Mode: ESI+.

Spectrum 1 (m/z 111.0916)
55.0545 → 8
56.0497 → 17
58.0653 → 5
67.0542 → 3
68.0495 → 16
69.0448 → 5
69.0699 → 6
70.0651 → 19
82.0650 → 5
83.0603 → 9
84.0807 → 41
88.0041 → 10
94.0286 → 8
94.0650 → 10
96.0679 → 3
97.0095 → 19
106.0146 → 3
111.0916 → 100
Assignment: The ion is C6H11N2+. (p = 1.00). Eluted at 1.3 min.
Annotated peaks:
- m/z 55.0545 C4H7+ (C2H4N2 lost)
- m/z 56.0497 C3H6N+ (C3H5N lost)
- m/z 58.0653 C3H8N+ (C3H3N lost)
- m/z 67.0542 C5H7+ (CH4N2 lost)
- m/z 68.0495 C4H6N+ (C2H5N lost)
- m/z 69.0448 C3H5N2+ (C3H6 lost)
- m/z 69.0699 C5H9+ (CH2N2 lost)
- m/z 70.0651 C4H8N+ (C2H3N lost)
- m/z 82.0650 C5H8N+ (CH3N lost)
- m/z 83.0603 C4H7N2+ (C2H4 lost)
- m/z 84.0807 C5H10N+ (HCN lost)
- m/z 94.0650 C6H8N+ (NH3 lost)
- m/z 111.0916 precursor

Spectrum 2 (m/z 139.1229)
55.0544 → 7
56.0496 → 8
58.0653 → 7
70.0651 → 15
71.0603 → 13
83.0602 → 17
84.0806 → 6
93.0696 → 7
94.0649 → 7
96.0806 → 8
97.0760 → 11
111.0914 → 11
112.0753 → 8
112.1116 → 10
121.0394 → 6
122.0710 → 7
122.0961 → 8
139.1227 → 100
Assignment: The ion is C8H15N2+. (p = 0.95). Eluted at 1.3 min.
Annotated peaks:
- m/z 55.0544 C4H7+ (C4H8N2 lost)
- m/z 56.0496 C3H6N+ (C5H9N lost)
- m/z 58.0653 C3H8N+ (C5H7N lost)
- m/z 70.0651 C4H8N+ (C4H7N lost)
- m/z 71.0603 C3H7N2+ (C5H8 lost)
- m/z 83.0602 C4H7N2+ (C4H8 lost)
- m/z 84.0806 C5H10N+ (C3H5N lost)
- m/z 93.0696 C7H9+ (CH6N2 lost)
- m/z 94.0649 C6H8N+ (C2H7N lost)
- m/z 96.0806 C6H10N+ (C2H5N lost)
- m/z 97.0760 C5H9N2+ (C3H6 lost)
- m/z 111.0914 C6H11N2+ (C2H4 lost)
- m/z 112.1116 C7H14N+ (HCN lost)
- m/z 122.0961 C8H12N+ (NH3 lost)
- m/z 139.1227 precursor

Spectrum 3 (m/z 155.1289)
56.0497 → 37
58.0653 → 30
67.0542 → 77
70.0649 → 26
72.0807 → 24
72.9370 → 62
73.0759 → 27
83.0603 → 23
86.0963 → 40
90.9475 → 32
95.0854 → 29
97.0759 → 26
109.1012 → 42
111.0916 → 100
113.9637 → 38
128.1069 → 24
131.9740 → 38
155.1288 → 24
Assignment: The ion is C7H15N4+. (p = 1.00). Eluted at 1.3 min.
Annotated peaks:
- m/z 56.0497 C3H6N+ (C4H9N3 lost)
- m/z 58.0653 C3H8N+ (C4H7N3 lost)
- m/z 67.0542 C5H7+ (C2H8N4 lost)
- m/z 70.0649 C4H8N+ (C3H7N3 lost)
- m/z 72.0807 C4H10N+ (C3H5N3 lost)
- m/z 73.0759 C3H9N2+ (C4H6N2 lost)
- m/z 83.0603 C4H7N2+ (C3H8N2 lost)
- m/z 86.0963 C5H12N+ (C2H3N3 lost)
- m/z 97.0759 C5H9N2+ (C2H6N2 lost)
- m/z 111.0916 C6H11N2+ (CH4N2 lost)
- m/z 155.1288 precursor

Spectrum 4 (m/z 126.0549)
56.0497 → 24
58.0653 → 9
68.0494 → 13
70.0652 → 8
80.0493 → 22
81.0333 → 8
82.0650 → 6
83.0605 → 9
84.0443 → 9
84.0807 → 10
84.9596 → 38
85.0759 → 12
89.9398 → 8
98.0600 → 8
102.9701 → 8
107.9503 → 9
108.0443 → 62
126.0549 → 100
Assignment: Likely formula C6H7NO2 ([M+H]+, ion C6H8NO2+). (p = 0.93). Eluted at 1.3 min.
Annotated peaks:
- m/z 56.0497 C3H6N+ (C3H2O2 lost)
- m/z 68.0494 C4H6N+ (C2H2O2 lost)
- m/z 70.0652 C4H8N+ (C2O2 lost)
- m/z 80.0493 C5H6N+ (CH2O2 lost)
- m/z 81.0333 C5H5O+ (CH3NO lost)
- m/z 82.0650 C5H8N+ (CO2 lost)
- m/z 84.0443 C4H6NO+ (C2H2O lost)
- m/z 98.0600 C5H8NO+ (CO lost)
- m/z 108.0443 C6H6NO+ (H2O lost)
- m/z 126.0549 precursor
Candidates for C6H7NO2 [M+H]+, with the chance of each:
- 11% 4-Aminocatechol, Nc1ccc(O)c(O)c1
- 4% 4-aminobenzene-1,3-diol, Nc1ccc(O)cc1O
- 85% other

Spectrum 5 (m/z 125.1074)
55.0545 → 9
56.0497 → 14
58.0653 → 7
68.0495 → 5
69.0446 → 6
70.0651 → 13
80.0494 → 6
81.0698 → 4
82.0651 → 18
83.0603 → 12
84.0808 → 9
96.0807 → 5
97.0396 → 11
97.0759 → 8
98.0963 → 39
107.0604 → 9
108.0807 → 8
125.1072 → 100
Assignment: The ion is C7H13N2+. (p = 1.00). Eluted at 1.2 min.
Annotated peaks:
- m/z 55.0545 C4H7+ (C3H6N2 lost)
- m/z 56.0497 C3H6N+ (C4H7N lost)
- m/z 58.0653 C3H8N+ (C4H5N lost)
- m/z 68.0495 C4H6N+ (C3H7N lost)
- m/z 69.0446 C3H5N2+ (C4H8 lost)
- m/z 70.0651 C4H8N+ (C3H5N lost)
- m/z 80.0494 C5H6N+ (C2H7N lost)
- m/z 81.0698 C6H9+ (CH4N2 lost)
- m/z 82.0651 C5H8N+ (C2H5N lost)
- m/z 83.0603 C4H7N2+ (C3H6 lost)
- m/z 84.0808 C5H10N+ (C2H3N lost)
- m/z 96.0807 C6H10N+ (CH3N lost)
- m/z 97.0759 C5H9N2+ (C2H4 lost)
- m/z 98.0963 C6H12N+ (HCN lost)
- m/z 108.0807 C7H10N+ (NH3 lost)
- m/z 125.1072 precursor

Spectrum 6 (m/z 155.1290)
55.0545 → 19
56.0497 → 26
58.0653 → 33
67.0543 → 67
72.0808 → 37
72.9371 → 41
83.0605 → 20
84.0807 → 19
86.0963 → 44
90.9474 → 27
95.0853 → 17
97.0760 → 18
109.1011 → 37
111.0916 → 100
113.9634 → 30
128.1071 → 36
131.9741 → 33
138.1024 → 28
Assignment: The ion is C7H15N4+. (p = 1.00). Eluted at 1.2 min.
Annotated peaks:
- m/z 55.0545 C4H7+
- m/z 56.0497 C3H6N+ (C4H9N3 lost)
- m/z 58.0653 C3H8N+ (C4H7N3 lost)
- m/z 67.0543 C5H7+ (C2H8N4 lost)
- m/z 72.0808 C4H10N+ (C3H5N3 lost)
- m/z 83.0605 C4H7N2+ (C3H8N2 lost)
- m/z 84.0807 C5H10N+ (C2H5N3 lost)
- m/z 86.0963 C5H12N+ (C2H3N3 lost)
- m/z 97.0760 C5H9N2+ (C2H6N2 lost)
- m/z 111.0916 C6H11N2+ (CH4N2 lost)
- m/z 138.1024 C7H12N3+ (NH3 lost)

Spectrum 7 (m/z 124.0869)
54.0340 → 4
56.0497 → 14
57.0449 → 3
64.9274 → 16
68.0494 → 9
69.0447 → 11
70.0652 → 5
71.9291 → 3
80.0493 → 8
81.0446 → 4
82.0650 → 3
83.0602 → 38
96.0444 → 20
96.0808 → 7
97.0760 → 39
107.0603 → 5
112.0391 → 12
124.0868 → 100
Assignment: The ion is C6H10N3+. (p = 1.00). Eluted at 1.3 min.
Annotated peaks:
- m/z 54.0340 C3H4N+ (C3H6N2 lost)
- m/z 56.0497 C3H6N+ (C3H4N2 lost)
- m/z 57.0449 C2H5N2+ (C4H5N lost)
- m/z 68.0494 C4H6N+ (C2H4N2 lost)
- m/z 69.0447 C3H5N2+ (C3H5N lost)
- m/z 70.0652 C4H8N+ (C2H2N2 lost)
- m/z 80.0493 C5H6N+ (CH4N2 lost)
- m/z 81.0446 C4H5N2+ (C2H5N lost)
- m/z 82.0650 C5H8N+ (CH2N2 lost)
- m/z 83.0602 C4H7N2+ (C2H3N lost)
- m/z 97.0760 C5H9N2+ (HCN lost)
- m/z 107.0603 C6H7N2+ (NH3 lost)
- m/z 124.0868 precursor

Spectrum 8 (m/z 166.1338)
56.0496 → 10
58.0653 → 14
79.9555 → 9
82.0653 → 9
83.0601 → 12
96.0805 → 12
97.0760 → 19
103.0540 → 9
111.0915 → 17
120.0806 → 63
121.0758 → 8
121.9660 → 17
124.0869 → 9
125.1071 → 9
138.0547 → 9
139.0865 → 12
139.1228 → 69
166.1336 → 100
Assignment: Likely formula C9H15N3 ([M+H]+, ion C9H16N3+). (p = 0.75). Eluted at 1.2 min.
Annotated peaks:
- m/z 56.0496 C3H6N+
- m/z 58.0653 C3H8N+
- m/z 82.0653 C5H8N+ (C4H8N2 lost)
- m/z 83.0601 C4H7N2+ (C5H9N lost)
- m/z 96.0805 C6H10N+ (C3H6N2 lost)
- m/z 97.0760 C5H9N2+ (C4H7N lost)
- m/z 111.0915 C6H11N2+ (C3H5N lost)
- m/z 120.0806 C8H10N+ (CH6N2 lost)
- m/z 121.0758 C7H9N2+ (C2H7N lost)
- m/z 124.0869 C6H10N3+ (C3H6 lost)
- m/z 125.1071 C7H13N2+ (C2H3N lost)
- m/z 139.1228 C8H15N2+ (HCN lost)
- m/z 166.1336 precursor

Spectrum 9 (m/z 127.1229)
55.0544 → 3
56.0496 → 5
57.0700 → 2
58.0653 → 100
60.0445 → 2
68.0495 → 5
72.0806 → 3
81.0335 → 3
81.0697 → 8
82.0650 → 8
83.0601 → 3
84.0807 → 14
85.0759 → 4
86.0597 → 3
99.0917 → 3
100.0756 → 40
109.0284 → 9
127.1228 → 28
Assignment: The ion is C7H15N2+. (p = 0.99). Eluted at 1.2 min.
Annotated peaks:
- m/z 56.0496 C3H6N+ (C4H9N lost)
- m/z 58.0653 C3H8N+ (C4H7N lost)
- m/z 68.0495 C4H6N+ (C3H9N lost)
- m/z 81.0697 C6H9+ (CH6N2 lost)
- m/z 82.0650 C5H8N+ (C2H7N lost)
- m/z 84.0807 C5H10N+ (C2H5N lost)
- m/z 127.1228 precursor

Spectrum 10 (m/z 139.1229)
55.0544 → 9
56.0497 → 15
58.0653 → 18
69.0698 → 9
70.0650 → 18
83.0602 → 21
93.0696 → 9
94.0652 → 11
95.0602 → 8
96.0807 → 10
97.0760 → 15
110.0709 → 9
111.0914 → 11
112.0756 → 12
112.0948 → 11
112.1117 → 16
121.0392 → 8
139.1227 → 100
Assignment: The ion is C8H15N2+. (p = 0.97). Eluted at 1.2 min.
Annotated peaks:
- m/z 55.0544 C4H7+ (C4H8N2 lost)
- m/z 56.0497 C3H6N+ (C5H9N lost)
- m/z 58.0653 C3H8N+ (C5H7N lost)
- m/z 69.0698 C5H9+ (C3H6N2 lost)
- m/z 70.0650 C4H8N+ (C4H7N lost)
- m/z 83.0602 C4H7N2+ (C4H8 lost)
- m/z 93.0696 C7H9+ (CH6N2 lost)
- m/z 94.0652 C6H8N+ (C2H7N lost)
- m/z 95.0602 C5H7N2+ (C3H8 lost)
- m/z 96.0807 C6H10N+ (C2H5N lost)
- m/z 97.0760 C5H9N2+ (C3H6 lost)
- m/z 111.0914 C6H11N2+ (C2H4 lost)
- m/z 112.1117 C7H14N+ (HCN lost)
- m/z 139.1227 precursor

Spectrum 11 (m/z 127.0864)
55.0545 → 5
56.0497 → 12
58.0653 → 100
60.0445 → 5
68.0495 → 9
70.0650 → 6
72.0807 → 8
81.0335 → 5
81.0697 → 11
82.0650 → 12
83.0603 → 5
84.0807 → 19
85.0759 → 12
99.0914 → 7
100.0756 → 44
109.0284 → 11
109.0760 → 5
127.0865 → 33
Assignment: Likely formula C6H10N2O ([M+H]+, ion C6H11N2O+). (p = 0.83). Eluted at 1.4 min.
Annotated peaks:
- m/z 55.0545 C4H7+ (C2H4N2O lost)
- m/z 56.0497 C3H6N+ (C3H5NO lost)
- m/z 58.0653 C3H8N+ (C3H3NO lost)
- m/z 60.0445 C2H6NO+ (C4H5N lost)
- m/z 68.0495 C4H6N+ (C2H5NO lost)
- m/z 70.0650 C4H8N+ (C2H3NO lost)
- m/z 72.0807 C4H10N+ (C2HNO lost)
- m/z 81.0335 C5H5O+ (CH6N2 lost)
- m/z 82.0650 C5H8N+ (CH3NO lost)
- m/z 83.0603 C4H7N2+ (C2H4O lost)
- m/z 84.0807 C5H10N+ (HNCO lost)
- m/z 85.0759 C4H9N2+ (C2H2O lost)
- m/z 99.0914 C5H11N2+ (CO lost)
- m/z 100.0756 C5H10NO+ (HCN lost)
- m/z 109.0760 C6H9N2+ (H2O lost)
- m/z 127.0865 precursor

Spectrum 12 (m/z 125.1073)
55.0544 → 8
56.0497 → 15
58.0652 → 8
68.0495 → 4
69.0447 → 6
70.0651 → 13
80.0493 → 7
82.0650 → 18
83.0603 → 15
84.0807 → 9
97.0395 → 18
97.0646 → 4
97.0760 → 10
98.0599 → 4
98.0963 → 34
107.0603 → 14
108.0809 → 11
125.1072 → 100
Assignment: The ion is C7H13N2+. May be an in-source fragment. (p = 1.00). Eluted at 1.2 min.
Annotated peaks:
- m/z 55.0544 C4H7+ (C3H6N2 lost)
- m/z 56.0497 C3H6N+ (C4H7N lost)
- m/z 58.0652 C3H8N+ (C4H5N lost)
- m/z 68.0495 C4H6N+ (C3H7N lost)
- m/z 69.0447 C3H5N2+ (C4H8 lost)
- m/z 70.0651 C4H8N+ (C3H5N lost)
- m/z 80.0493 C5H6N+ (C2H7N lost)
- m/z 82.0650 C5H8N+ (C2H5N lost)
- m/z 83.0603 C4H7N2+ (C3H6 lost)
- m/z 84.0807 C5H10N+ (C2H3N lost)
- m/z 97.0760 C5H9N2+ (C2H4 lost)
- m/z 98.0963 C6H12N+ (HCN lost)
- m/z 108.0809 C7H10N+ (NH3 lost)
- m/z 125.1072 precursor

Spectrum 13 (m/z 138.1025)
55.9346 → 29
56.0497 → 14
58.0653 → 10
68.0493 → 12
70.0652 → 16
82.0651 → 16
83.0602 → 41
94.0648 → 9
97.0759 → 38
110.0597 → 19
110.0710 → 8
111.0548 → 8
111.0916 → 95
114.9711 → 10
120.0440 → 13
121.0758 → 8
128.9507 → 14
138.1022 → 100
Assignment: The ion is C7H12N3+. (p = 1.00). Eluted at 1.3 min.
Annotated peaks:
- m/z 56.0497 C3H6N+ (C4H6N2 lost)
- m/z 58.0653 C3H8N+ (C4H4N2 lost)
- m/z 68.0493 C4H6N+ (C3H6N2 lost)
- m/z 70.0652 C4H8N+ (C3H4N2 lost)
- m/z 82.0651 C5H8N+ (C2H4N2 lost)
- m/z 83.0602 C4H7N2+ (C3H5N lost)
- m/z 94.0648 C6H8N+ (CH4N2 lost)
- m/z 97.0759 C5H9N2+ (C2H3N lost)
- m/z 110.0710 C5H8N3+ (C2H4 lost)
- m/z 111.0916 C6H11N2+ (HCN lost)
- m/z 121.0758 C7H9N2+ (NH3 lost)
- m/z 138.1022 precursor

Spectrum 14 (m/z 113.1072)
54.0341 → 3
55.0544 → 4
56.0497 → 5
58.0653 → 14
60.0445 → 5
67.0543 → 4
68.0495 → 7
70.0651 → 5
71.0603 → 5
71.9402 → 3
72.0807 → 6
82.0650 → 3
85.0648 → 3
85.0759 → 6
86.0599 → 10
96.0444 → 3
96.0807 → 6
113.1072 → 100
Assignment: The ion is C6H13N2+. (p = 1.00). Eluted at 1.4 min.
Annotated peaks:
- m/z 54.0341 C3H4N+ (C3H9N lost)
- m/z 55.0544 C4H7+ (C2H6N2 lost)
- m/z 56.0497 C3H6N+ (C3H7N lost)
- m/z 58.0653 C3H8N+ (C3H5N lost)
- m/z 67.0543 C5H7+ (CH6N2 lost)
- m/z 68.0495 C4H6N+ (C2H7N lost)
- m/z 70.0651 C4H8N+ (C2H5N lost)
- m/z 71.0603 C3H7N2+ (C3H6 lost)
- m/z 72.0807 C4H10N+ (C2H3N lost)
- m/z 82.0650 C5H8N+ (CH5N lost)
- m/z 85.0759 C4H9N2+ (C2H4 lost)
- m/z 96.0807 C6H10N+ (NH3 lost)
- m/z 113.1072 precursor

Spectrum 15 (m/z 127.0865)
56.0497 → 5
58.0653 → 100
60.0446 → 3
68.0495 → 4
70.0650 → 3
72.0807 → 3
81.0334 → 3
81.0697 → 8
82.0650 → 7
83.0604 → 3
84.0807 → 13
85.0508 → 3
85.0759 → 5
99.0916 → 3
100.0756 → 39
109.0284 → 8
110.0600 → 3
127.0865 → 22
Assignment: Likely formula C6H10N2O ([M+H]+, ion C6H11N2O+). (p = 0.83). Eluted at 1.2 min.
Annotated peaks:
- m/z 56.0497 C3H6N+ (C3H5NO lost)
- m/z 58.0653 C3H8N+ (C3H3NO lost)
- m/z 82.0650 C5H8N+ (CH3NO lost)
- m/z 84.0807 C5H10N+ (HNCO lost)
- m/z 85.0759 C4H9N2+ (C2H2O lost)
- m/z 100.0756 C5H10NO+ (HCN lost)
- m/z 127.0865 precursor

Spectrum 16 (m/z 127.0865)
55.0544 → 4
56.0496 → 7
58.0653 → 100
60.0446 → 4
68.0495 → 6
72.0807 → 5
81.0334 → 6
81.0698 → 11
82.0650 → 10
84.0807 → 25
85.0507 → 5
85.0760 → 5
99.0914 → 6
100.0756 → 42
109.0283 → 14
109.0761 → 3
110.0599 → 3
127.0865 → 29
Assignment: The ion is C6H11N2O+. (p = 0.99). Eluted at 1.3 min.
Annotated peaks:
- m/z 55.0544 C4H7+ (C2H4N2O lost)
- m/z 56.0496 C3H6N+ (C3H5NO lost)
- m/z 58.0653 C3H8N+ (C3H3NO lost)
- m/z 60.0446 C2H6NO+ (C4H5N lost)
- m/z 68.0495 C4H6N+ (C2H5NO lost)
- m/z 72.0807 C4H10N+ (C2HNO lost)
- m/z 81.0334 C5H5O+ (CH6N2 lost)
- m/z 82.0650 C5H8N+ (CH3NO lost)
- m/z 84.0807 C5H10N+ (HNCO lost)
- m/z 85.0760 C4H9N2+ (C2H2O lost)
- m/z 99.0914 C5H11N2+ (CO lost)
- m/z 100.0756 C5H10NO+ (HCN lost)
- m/z 127.0865 precursor

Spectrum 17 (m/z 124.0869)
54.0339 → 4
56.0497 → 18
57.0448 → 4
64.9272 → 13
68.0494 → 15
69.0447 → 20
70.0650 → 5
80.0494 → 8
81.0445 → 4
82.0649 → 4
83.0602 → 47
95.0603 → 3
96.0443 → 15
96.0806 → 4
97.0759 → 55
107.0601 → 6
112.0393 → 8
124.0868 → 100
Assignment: The ion is C6H10N3+. (p = 1.00). Eluted at 1.2 min.
Annotated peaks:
- m/z 54.0339 C3H4N+ (C3H6N2 lost)
- m/z 56.0497 C3H6N+ (C3H4N2 lost)
- m/z 57.0448 C2H5N2+ (C4H5N lost)
- m/z 68.0494 C4H6N+ (C2H4N2 lost)
- m/z 69.0447 C3H5N2+ (C3H5N lost)
- m/z 70.0650 C4H8N+ (C2H2N2 lost)
- m/z 80.0494 C5H6N+ (CH4N2 lost)
- m/z 81.0445 C4H5N2+ (C2H5N lost)
- m/z 82.0649 C5H8N+ (CH2N2 lost)
- m/z 83.0602 C4H7N2+ (C2H3N lost)
- m/z 95.0603 C5H7N2+ (CH3N lost)
- m/z 97.0759 C5H9N2+ (HCN lost)
- m/z 107.0601 C6H7N2+ (NH3 lost)
- m/z 124.0868 precursor

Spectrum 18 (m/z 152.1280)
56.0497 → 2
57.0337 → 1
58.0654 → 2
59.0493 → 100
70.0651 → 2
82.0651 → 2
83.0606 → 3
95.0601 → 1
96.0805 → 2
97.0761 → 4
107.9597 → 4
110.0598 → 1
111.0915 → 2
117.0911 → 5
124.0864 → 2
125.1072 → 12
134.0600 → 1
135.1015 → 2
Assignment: Likely formula C6H14O3 ([M+NH4]+, ion C6H18NO3+). (p = 0.94). Eluted at 1.3 min.
Annotated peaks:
- m/z 59.0493 C3H7O+ (C3H11NO2 lost)
- m/z 117.0911 C6H13O2+ (H2O + NH3 lost)
Candidates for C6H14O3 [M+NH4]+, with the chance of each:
- 6% 1,1'-oxydi-2-propanol, CC(O)COCC(C)O
- 5% poly(propylene glycol) macromolecule, CC(O)COC(C)CO
- 89% other

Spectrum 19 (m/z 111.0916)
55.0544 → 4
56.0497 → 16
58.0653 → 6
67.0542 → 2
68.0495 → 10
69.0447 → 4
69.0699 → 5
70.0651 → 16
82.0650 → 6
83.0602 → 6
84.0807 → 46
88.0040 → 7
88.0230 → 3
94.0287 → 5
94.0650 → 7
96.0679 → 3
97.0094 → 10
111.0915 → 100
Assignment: The ion is C6H11N2+. (p = 1.00). Eluted at 1.4 min.
Annotated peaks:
- m/z 55.0544 C4H7+ (C2H4N2 lost)
- m/z 56.0497 C3H6N+ (C3H5N lost)
- m/z 58.0653 C3H8N+ (C3H3N lost)
- m/z 67.0542 C5H7+ (CH4N2 lost)
- m/z 68.0495 C4H6N+ (C2H5N lost)
- m/z 69.0447 C3H5N2+ (C3H6 lost)
- m/z 69.0699 C5H9+ (CH2N2 lost)
- m/z 70.0651 C4H8N+ (C2H3N lost)
- m/z 82.0650 C5H8N+ (CH3N lost)
- m/z 83.0602 C4H7N2+ (C2H4 lost)
- m/z 84.0807 C5H10N+ (HCN lost)
- m/z 94.0650 C6H8N+ (NH3 lost)
- m/z 111.0915 precursor

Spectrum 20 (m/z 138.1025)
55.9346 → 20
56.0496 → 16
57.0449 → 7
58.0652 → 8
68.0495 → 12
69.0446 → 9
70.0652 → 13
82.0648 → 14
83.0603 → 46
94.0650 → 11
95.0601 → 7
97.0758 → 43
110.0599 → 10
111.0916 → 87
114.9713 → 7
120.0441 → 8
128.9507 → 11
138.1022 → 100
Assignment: The ion is C7H12N3+. (p = 1.00). Eluted at 1.3 min.
Annotated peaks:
- m/z 56.0496 C3H6N+ (C4H6N2 lost)
- m/z 57.0449 C2H5N2+ (C5H7N lost)
- m/z 58.0652 C3H8N+ (C4H4N2 lost)
- m/z 68.0495 C4H6N+ (C3H6N2 lost)
- m/z 69.0446 C3H5N2+ (C4H7N lost)
- m/z 70.0652 C4H8N+ (C3H4N2 lost)
- m/z 82.0648 C5H8N+ (C2H4N2 lost)
- m/z 83.0603 C4H7N2+ (C3H5N lost)
- m/z 94.0650 C6H8N+ (CH4N2 lost)
- m/z 95.0601 C5H7N2+ (C2H5N lost)
- m/z 97.0758 C5H9N2+ (C2H3N lost)
- m/z 111.0916 C6H11N2+ (HCN lost)
- m/z 138.1022 precursor

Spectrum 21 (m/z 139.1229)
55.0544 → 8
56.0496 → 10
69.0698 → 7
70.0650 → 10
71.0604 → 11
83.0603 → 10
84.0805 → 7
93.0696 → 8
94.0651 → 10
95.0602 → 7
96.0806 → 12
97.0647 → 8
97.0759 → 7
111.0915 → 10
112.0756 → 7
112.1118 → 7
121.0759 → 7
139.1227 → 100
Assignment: The ion is C8H15N2+. (p = 0.97). Eluted at 1.3 min.
Annotated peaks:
- m/z 55.0544 C4H7+ (C4H8N2 lost)
- m/z 56.0496 C3H6N+ (C5H9N lost)
- m/z 69.0698 C5H9+ (C3H6N2 lost)
- m/z 70.0650 C4H8N+ (C4H7N lost)
- m/z 71.0604 C3H7N2+ (C5H8 lost)
- m/z 83.0603 C4H7N2+ (C4H8 lost)
- m/z 84.0805 C5H10N+ (C3H5N lost)
- m/z 93.0696 C7H9+ (CH6N2 lost)
- m/z 94.0651 C6H8N+ (C2H7N lost)
- m/z 95.0602 C5H7N2+ (C3H8 lost)
- m/z 96.0806 C6H10N+ (C2H5N lost)
- m/z 97.0759 C5H9N2+ (C3H6 lost)
- m/z 111.0915 C6H11N2+ (C2H4 lost)
- m/z 112.1118 C7H14N+ (HCN lost)
- m/z 139.1227 precursor

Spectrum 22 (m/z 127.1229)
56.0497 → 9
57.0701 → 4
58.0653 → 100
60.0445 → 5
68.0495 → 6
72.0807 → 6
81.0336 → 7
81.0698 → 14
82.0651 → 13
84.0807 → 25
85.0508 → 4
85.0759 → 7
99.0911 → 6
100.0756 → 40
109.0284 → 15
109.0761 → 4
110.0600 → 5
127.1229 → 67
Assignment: The ion is C7H15N2+. (p = 0.99). Eluted at 1.3 min.
Annotated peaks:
- m/z 56.0497 C3H6N+ (C4H9N lost)
- m/z 58.0653 C3H8N+ (C4H7N lost)
- m/z 68.0495 C4H6N+ (C3H9N lost)
- m/z 72.0807 C4H10N+ (C3H5N lost)
- m/z 81.0698 C6H9+ (CH6N2 lost)
- m/z 82.0651 C5H8N+ (C2H7N lost)
- m/z 84.0807 C5H10N+ (C2H5N lost)
- m/z 85.0759 C4H9N2+ (C3H6 lost)
- m/z 99.0911 C5H11N2+ (C2H4 lost)
- m/z 127.1229 precursor

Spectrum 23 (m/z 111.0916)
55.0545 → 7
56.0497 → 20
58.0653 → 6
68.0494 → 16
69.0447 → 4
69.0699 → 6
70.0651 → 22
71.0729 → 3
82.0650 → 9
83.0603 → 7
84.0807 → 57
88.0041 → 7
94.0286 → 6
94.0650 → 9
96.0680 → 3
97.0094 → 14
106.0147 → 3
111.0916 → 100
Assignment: The ion is C6H11N2+. (p = 1.00). Eluted at 1.2 min.
Annotated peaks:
- m/z 55.0545 C4H7+ (C2H4N2 lost)
- m/z 56.0497 C3H6N+ (C3H5N lost)
- m/z 58.0653 C3H8N+ (C3H3N lost)
- m/z 68.0494 C4H6N+ (C2H5N lost)
- m/z 69.0447 C3H5N2+ (C3H6 lost)
- m/z 69.0699 C5H9+ (CH2N2 lost)
- m/z 70.0651 C4H8N+ (C2H3N lost)
- m/z 82.0650 C5H8N+ (CH3N lost)
- m/z 83.0603 C4H7N2+ (C2H4 lost)
- m/z 84.0807 C5H10N+ (HCN lost)
- m/z 94.0650 C6H8N+ (NH3 lost)
- m/z 111.0916 precursor

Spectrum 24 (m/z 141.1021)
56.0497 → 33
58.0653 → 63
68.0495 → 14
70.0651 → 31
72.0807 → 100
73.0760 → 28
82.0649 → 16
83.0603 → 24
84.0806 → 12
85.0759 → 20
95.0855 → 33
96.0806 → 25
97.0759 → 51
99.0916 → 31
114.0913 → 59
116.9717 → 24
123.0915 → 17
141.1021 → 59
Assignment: The ion is C7H13N2O+. (p = 0.99). Eluted at 1.4 min.
Annotated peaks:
- m/z 56.0497 C3H6N+ (C4H7NO lost)
- m/z 58.0653 C3H8N+ (C4H5NO lost)
- m/z 68.0495 C4H6N+ (C3H7NO lost)
- m/z 70.0651 C4H8N+ (C3H5NO lost)
- m/z 72.0807 C4H10N+ (C3H3NO lost)
- m/z 73.0760 C3H9N2+ (C4H4O lost)
- m/z 82.0649 C5H8N+ (C2H5NO lost)
- m/z 83.0603 C4H7N2+ (C3H6O lost)
- m/z 84.0806 C5H10N+ (C2H3NO lost)
- m/z 85.0759 C4H9N2+ (C3H4O lost)
- m/z 96.0806 C6H10N+ (CH3NO lost)
- m/z 97.0759 C5H9N2+ (C2H4O lost)
- m/z 99.0916 C5H11N2+ (C2H2O lost)
- m/z 114.0913 C6H12NO+ (HCN lost)
- m/z 123.0915 C7H11N2+ (H2O lost)
- m/z 141.1021 precursor

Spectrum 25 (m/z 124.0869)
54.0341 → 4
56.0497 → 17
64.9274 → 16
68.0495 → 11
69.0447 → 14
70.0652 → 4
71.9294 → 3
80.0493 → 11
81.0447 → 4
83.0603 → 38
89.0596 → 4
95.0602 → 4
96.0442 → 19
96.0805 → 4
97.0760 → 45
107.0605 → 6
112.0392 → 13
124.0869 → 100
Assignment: The ion is C6H10N3+. (p = 1.00). Eluted at 1.2 min.
Annotated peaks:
- m/z 54.0341 C3H4N+ (C3H6N2 lost)
- m/z 56.0497 C3H6N+ (C3H4N2 lost)
- m/z 68.0495 C4H6N+ (C2H4N2 lost)
- m/z 69.0447 C3H5N2+ (C3H5N lost)
- m/z 70.0652 C4H8N+ (C2H2N2 lost)
- m/z 80.0493 C5H6N+ (CH4N2 lost)
- m/z 81.0447 C4H5N2+ (C2H5N lost)
- m/z 83.0603 C4H7N2+ (C2H3N lost)
- m/z 95.0602 C5H7N2+ (CH3N lost)
- m/z 97.0760 C5H9N2+ (HCN lost)
- m/z 107.0605 C6H7N2+ (NH3 lost)
- m/z 124.0869 precursor

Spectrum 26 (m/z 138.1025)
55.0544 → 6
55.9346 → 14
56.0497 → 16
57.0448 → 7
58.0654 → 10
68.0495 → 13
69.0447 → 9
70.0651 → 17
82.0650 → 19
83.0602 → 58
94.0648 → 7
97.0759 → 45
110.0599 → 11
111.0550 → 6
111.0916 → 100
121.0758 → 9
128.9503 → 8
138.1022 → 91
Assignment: The ion is C7H12N3+. (p = 1.00). Eluted at 1.2 min.
Annotated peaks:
- m/z 55.0544 C4H7+ (C3H5N3 lost)
- m/z 56.0497 C3H6N+ (C4H6N2 lost)
- m/z 57.0448 C2H5N2+ (C5H7N lost)
- m/z 58.0654 C3H8N+ (C4H4N2 lost)
- m/z 68.0495 C4H6N+ (C3H6N2 lost)
- m/z 69.0447 C3H5N2+ (C4H7N lost)
- m/z 70.0651 C4H8N+ (C3H4N2 lost)
- m/z 82.0650 C5H8N+ (C2H4N2 lost)
- m/z 83.0602 C4H7N2+ (C3H5N lost)
- m/z 94.0648 C6H8N+ (CH4N2 lost)
- m/z 97.0759 C5H9N2+ (C2H3N lost)
- m/z 111.0916 C6H11N2+ (HCN lost)
- m/z 121.0758 C7H9N2+ (NH3 lost)
- m/z 138.1022 precursor

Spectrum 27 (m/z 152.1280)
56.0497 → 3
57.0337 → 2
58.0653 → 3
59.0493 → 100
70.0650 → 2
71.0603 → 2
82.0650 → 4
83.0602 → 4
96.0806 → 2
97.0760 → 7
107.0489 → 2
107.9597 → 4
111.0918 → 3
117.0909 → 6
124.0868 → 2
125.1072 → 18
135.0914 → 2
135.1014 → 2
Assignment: Likely formula C6H14O3 ([M+NH4]+, ion C6H18NO3+). (p = 0.93). Eluted at 1.3 min.
Annotated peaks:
- m/z 59.0493 C3H7O+ (C3H11NO2 lost)
- m/z 117.0909 C6H13O2+ (H2O + NH3 lost)
Candidates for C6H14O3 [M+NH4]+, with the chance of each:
- 6% 1,1'-oxydi-2-propanol, CC(O)COCC(C)O
- 5% poly(propylene glycol) macromolecule, CC(O)COC(C)CO
- 89% other

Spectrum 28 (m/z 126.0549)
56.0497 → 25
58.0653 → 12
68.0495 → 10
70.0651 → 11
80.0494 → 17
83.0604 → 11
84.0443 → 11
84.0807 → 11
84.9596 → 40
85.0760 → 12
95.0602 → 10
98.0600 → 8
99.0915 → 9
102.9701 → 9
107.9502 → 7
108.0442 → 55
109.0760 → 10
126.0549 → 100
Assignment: Likely formula C6H7NO2 ([M+H]+, ion C6H8NO2+). (p = 0.93). Eluted at 1.2 min.
Annotated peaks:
- m/z 56.0497 C3H6N+ (C3H2O2 lost)
- m/z 68.0495 C4H6N+ (C2H2O2 lost)
- m/z 70.0651 C4H8N+ (C2O2 lost)
- m/z 80.0494 C5H6N+ (CH2O2 lost)
- m/z 84.0443 C4H6NO+ (C2H2O lost)
- m/z 98.0600 C5H8NO+ (CO lost)
- m/z 108.0442 C6H6NO+ (H2O lost)
- m/z 126.0549 precursor
Candidates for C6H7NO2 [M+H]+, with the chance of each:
- 11% 4-Aminocatechol, Nc1ccc(O)c(O)c1
- 4% 4-aminobenzene-1,3-diol, Nc1ccc(O)cc1O
- 85% other

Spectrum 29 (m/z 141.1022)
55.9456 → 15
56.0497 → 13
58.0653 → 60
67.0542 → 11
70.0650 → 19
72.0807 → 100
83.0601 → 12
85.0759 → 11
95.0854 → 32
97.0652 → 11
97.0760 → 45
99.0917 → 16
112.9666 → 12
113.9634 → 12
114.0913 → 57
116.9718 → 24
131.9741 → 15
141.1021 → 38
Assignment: The ion is C7H13N2O+. (p = 0.99). Eluted at 1.2 min.
Annotated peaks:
- m/z 56.0497 C3H6N+ (C4H7NO lost)
- m/z 58.0653 C3H8N+ (C4H5NO lost)
- m/z 67.0542 C5H7+ (C2H6N2O lost)
- m/z 70.0650 C4H8N+ (C3H5NO lost)
- m/z 72.0807 C4H10N+ (C3H3NO lost)
- m/z 83.0601 C4H7N2+ (C3H6O lost)
- m/z 85.0759 C4H9N2+ (C3H4O lost)
- m/z 97.0652 C6H9O+ (CH4N2 lost)
- m/z 97.0760 C5H9N2+ (C2H4O lost)
- m/z 99.0917 C5H11N2+ (C2H2O lost)
- m/z 114.0913 C6H12NO+ (HCN lost)
- m/z 141.1021 precursor

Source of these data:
Instrument: Q Exactive
This injection: run type: blank
Project: BAAT knockout mouse metabolome
Repository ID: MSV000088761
